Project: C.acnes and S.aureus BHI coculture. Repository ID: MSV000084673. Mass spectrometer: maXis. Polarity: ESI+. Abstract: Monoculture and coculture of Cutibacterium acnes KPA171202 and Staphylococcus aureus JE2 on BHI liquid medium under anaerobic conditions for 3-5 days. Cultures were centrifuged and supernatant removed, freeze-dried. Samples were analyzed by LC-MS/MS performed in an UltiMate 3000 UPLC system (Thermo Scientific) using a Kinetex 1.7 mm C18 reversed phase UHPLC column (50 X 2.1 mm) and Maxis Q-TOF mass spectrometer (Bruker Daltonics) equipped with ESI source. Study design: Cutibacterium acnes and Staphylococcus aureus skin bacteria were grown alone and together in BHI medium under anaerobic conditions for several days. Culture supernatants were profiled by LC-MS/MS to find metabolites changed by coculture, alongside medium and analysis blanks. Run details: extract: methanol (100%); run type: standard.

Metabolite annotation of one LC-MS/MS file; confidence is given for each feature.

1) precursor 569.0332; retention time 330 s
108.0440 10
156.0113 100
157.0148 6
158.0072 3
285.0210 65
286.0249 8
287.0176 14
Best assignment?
The ion is C20H19Cl2N8O4S2+. Likely class: Benzene and substituted derivatives.
Peak assignments: 156.0113 C6H6NO2S+; 108.0440 C6H6NO+

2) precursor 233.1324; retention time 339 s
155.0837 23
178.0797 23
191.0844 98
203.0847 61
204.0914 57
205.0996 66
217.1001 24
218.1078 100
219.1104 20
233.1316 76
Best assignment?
The ion is C18H17+. Likely class: Dibenzocycloheptenes.
Peak assignments: 233.1316 precursor; 218.1078 C17H14+•; 217.1001 C17H13+; 205.0996 C16H13+; 203.0847 C16H11+; 191.0844 C15H11+

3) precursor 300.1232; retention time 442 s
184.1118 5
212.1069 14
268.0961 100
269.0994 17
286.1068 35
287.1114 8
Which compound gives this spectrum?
Ion C17H18NO4+, likely [M+H]+ of C17H17NO4; structure open. Likely class: Coumarins and derivatives.
Chance of each structure for C17H17NO4 [M+H]+: COC(=O)c1cc2cc3c4c(c2oc1=O)CCCN4CCC3 (in silico) 20%; other 80%
Peak assignments: 286.1068 C16H16NO4+; 268.0961 C16H14NO3+; 212.1069 C14H14NO+; 184.1118 C13H14N+

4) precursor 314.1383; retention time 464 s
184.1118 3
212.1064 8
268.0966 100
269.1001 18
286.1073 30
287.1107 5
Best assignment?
The ion is C18H20NO4+. Likely class: Coumarins and derivatives.
Peak assignments: 286.1073 C16H16NO4+; 268.0966 C16H14NO3+; 212.1064 C14H14NO+

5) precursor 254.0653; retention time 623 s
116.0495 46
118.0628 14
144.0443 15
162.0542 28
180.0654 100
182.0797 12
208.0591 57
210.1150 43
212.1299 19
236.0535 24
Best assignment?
The ion is C11H12NO6+.
Peak assignments: 236.0535 C11H10NO5+; 208.0591 C10H10NO4+; 182.0797 C9H12NO3+; 180.0654 C9H10NO3+; 162.0542 C9H8NO2+; 144.0443 C9H6NO+; 116.0495 C8H6N+
